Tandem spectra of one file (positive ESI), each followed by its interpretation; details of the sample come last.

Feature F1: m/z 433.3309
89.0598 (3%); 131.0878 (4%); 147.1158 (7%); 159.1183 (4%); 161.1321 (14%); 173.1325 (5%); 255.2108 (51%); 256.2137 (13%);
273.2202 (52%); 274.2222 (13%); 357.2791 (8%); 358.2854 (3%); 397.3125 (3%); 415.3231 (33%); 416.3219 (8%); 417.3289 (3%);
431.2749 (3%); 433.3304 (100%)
C27H45O4+; most likely C27H44O4 as [M+H]+. No structure assigned. Observed at 6.3 min.
Peaks: 433.3304 = precursor | 357.2791 = C24H37O2+ (C3H8O2 lost) | 273.2202 = C19H29O+ (C8H16O3 lost) | 255.2108 = C19H27+ (C8H18O4 lost) | 173.1325 = C13H17+ | 161.1321 = C12H17+ | 147.1158 = C11H15+

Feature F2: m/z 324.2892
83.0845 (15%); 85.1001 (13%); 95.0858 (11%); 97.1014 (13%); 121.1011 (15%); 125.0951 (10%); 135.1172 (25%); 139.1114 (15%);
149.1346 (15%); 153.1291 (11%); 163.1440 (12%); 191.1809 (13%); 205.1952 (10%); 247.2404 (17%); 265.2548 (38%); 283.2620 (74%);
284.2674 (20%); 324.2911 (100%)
Composition C20H38NO2+; not identified further. Observed at 6.4 min.
Peaks: 324.2911 = precursor | 283.2620 = C18H35O2+ (C2H3N lost) | 247.2404 = C18H31+ (C2H7NO2 lost) | 205.1952 = C15H25+ (C5H13NO2 lost) | 139.1114 = C9H15O+ (C11H23NO lost) | 135.1172 = C10H15+ (C10H23NO2 lost) | 125.0951 = C8H13O+ (C12H25NO lost) | 121.1011 = C9H13+ | 97.1014 = C7H13+ | 95.0858 = C7H11+ | 85.1001 = C6H13+ | 83.0845 = C6H11+

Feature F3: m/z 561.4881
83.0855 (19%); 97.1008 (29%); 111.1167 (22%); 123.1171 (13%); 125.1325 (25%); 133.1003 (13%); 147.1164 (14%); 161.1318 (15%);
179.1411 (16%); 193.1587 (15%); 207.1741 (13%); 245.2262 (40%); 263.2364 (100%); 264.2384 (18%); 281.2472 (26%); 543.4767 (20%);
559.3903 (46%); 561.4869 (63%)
Composition C36H65O4+; not identified further. Likely class: Fatty Acyls. Observed at 7.2 min.
Peaks: 561.4869 = precursor | 543.4767 = C36H63O3+ (H2O lost) | 281.2472 = C18H33O2+ | 263.2364 = C18H31O+ | 245.2262 = C18H29+ | 207.1741 = C14H23O+ | 193.1587 = C13H21O+ | 161.1318 = C12H17+ | 147.1164 = C11H15+ | 133.1003 = C10H13+ | 125.1325 = C9H17+ | 123.1171 = C9H15+ | 111.1167 = C8H15+ | 97.1008 = C7H13+ | 83.0855 = C6H11+

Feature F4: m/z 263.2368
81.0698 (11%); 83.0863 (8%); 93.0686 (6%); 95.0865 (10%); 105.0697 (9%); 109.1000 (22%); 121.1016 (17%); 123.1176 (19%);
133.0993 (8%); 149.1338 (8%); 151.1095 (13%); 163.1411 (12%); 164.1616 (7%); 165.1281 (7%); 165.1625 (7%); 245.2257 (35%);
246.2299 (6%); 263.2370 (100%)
Composition C18H31O+; not identified further. Possibly formed in the source. Observed at 7.2 min.
Peaks: 263.2370 = precursor | 245.2257 = C18H29+ (H2O lost) | 165.1625 = C12H21+ (C6H10O lost) | 165.1281 = C11H17O+ (C7H14 lost) | 123.1176 = C9H15+ (C9H16O lost) | 121.1016 = C9H13+ (C9H18O lost) | 109.1000 = C8H13+ (C10H18O lost) | 105.0697 = C8H9+ (C10H22O lost) | 83.0863 = C6H11+ (C12H20O lost) | 81.0698 = C6H9+ (C12H22O lost)

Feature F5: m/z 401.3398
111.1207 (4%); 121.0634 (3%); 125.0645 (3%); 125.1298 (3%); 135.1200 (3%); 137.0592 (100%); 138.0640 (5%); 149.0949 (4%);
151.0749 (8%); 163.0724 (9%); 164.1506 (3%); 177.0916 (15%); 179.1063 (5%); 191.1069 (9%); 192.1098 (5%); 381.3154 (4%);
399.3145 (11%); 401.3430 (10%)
Composition C27H45O2+; not identified further. Observed at 7.5 min.
Structure candidates for C27H44O2 [M+H]+, most likely first: CC(=CCCC1(C)CCc2cc(O)cc(C)c2O1)CCCC(C)CCCC(C)C (0.30) | none of these (0.70)
Peaks: 401.3430 = precursor | 191.1069 = C12H15O2+ | 179.1063 = C11H15O2+ | 177.0916 = C11H13O2+ | 151.0749 = C9H11O2+ | 137.0592 = C8H9O2+

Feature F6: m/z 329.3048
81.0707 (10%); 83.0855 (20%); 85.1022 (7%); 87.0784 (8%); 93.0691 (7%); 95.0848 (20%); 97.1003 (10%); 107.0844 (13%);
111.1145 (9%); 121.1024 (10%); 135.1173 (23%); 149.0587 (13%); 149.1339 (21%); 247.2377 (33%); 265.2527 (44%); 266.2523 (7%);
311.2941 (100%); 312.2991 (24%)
C20H41O3+; most likely C20H40O3 as [M+H]+. No structure assigned. Observed at 7.6 min.
Structure candidates for C20H40O3 [M+H]+, most likely first: ethyl 12-hydroxyoctadecanoate, CCCCCCC(O)CCCCCCCCCCC(=O)OCC (0.09) | ethyl 10-hydroxyoctadecanoate, CCCCCCCCC(O)CCCCCCCCC(=O)OCC (0.07) | ethyl 9-hydroxyoctadecanoate, CCCCCCCCCC(O)CCCCCCCC(=O)OCC (0.06) | none of these (0.78)
Peaks: 311.2941 = C20H39O2+ (H2O lost) | 265.2527 = C18H33O+ (C2H8O2 lost) | 135.1173 = C10H15+ (C10H26O3 lost) | 107.0844 = C8H11+ | 97.1003 = C7H13+ | 95.0848 = C7H11+ | 93.0691 = C7H9+ | 83.0855 = C6H11+ | 81.0707 = C6H9+

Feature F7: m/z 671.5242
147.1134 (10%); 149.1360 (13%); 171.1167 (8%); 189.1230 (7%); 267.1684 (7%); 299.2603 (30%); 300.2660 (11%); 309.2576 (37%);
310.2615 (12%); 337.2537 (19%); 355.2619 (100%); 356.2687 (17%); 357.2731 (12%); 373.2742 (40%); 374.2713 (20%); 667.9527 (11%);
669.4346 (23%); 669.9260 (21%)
Composition C42H71O6+; not identified further. Observed at 8.7 min.
Peaks: 373.2742 = C24H37O3+ | 356.2687 = C24H36O2+• | 355.2619 = C24H35O2+ | 337.2537 = C24H33O+ | 309.2576 = C23H33+ | 171.1167 = C13H15+

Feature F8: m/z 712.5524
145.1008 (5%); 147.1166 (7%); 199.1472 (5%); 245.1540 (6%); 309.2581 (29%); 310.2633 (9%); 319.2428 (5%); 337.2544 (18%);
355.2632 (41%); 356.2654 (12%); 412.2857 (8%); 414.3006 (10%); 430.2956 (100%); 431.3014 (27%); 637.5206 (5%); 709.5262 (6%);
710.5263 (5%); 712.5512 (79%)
C44H74NO6+; most likely C44H73NO6 as [M+H]+. No structure assigned. Observed at 9.3 min.
Structure candidates for C44H73NO6 [M+H]+, most likely first: CCCCCCCCC=CCCCCCCCC(=O)OC1CCC2(C)C(CCC3C2CC(=O)C2(C)C(C(C)CCC(=O)NCC(=O)O)CCC32)C1 (in silico) (0.16) | none of these (0.84)
Peaks: 712.5512 = precursor | 637.5206 = C42H69O4+ (C2H5NO2 lost) | 430.2956 = C26H40NO4+ | 414.3006 = C26H40NO3+ | 412.2857 = C26H38NO3+ | 355.2632 = C24H35O2+ | 319.2428 = C24H31+ | 309.2581 = C23H33+ | 245.1540 = C16H21O2+ | 199.1472 = C15H19+ | 147.1166 = C11H15+ | 145.1008 = C11H13+

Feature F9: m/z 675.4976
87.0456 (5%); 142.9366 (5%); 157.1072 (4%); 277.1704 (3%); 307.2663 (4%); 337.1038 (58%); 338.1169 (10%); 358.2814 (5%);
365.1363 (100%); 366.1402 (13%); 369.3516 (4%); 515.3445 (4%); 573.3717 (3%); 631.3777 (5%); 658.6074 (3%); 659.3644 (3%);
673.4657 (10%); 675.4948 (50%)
Composition C42H68NaO5+; not identified further. Another ion of the same compound would help confirm this. Observed at 9.4 min.
Peaks: 675.4948 = precursor | 337.1038 = C18H18NaO5+

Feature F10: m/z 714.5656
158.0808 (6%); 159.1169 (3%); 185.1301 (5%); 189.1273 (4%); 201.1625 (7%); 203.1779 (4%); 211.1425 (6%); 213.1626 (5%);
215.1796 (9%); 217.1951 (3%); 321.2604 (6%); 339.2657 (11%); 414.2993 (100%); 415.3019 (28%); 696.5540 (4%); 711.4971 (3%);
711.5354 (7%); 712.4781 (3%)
C44H76NO6+; most likely C44H75NO6 as [M+H]+. No structure assigned. Observed at 9.6 min.
Structure candidates for C44H75NO6 [M+H]+, most likely first: CCCCCCCCC=CCCCCCCCC(=O)OC1CCC2(C)C(CCC3C2CC(O)C2(C)C(C(C)CCC(=O)NCC(=O)O)CCC32)C1 (in silico) (0.10) | CCCCCCCCC=CCCCCCCCC(=O)OC1CC2C(CCC3CC(O)CCC32C)C2CCC(C(C)CCC(=O)NCC(=O)O)C12C (in silico) (0.03) | none of these (0.87)
Peaks: 414.2993 = C26H40NO3+ | 339.2657 = C24H35O+ | 215.1796 = C16H23+ | 213.1626 = C16H21+ | 201.1625 = C15H21+ | 158.0808 = C7H12NO3+

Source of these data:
Source: Homo sapiens
Instrument: maXis
Sample: material: feces
Dataset: Danone fermentation study
Tags: fecal, fermentation, fermented foods
MassIVE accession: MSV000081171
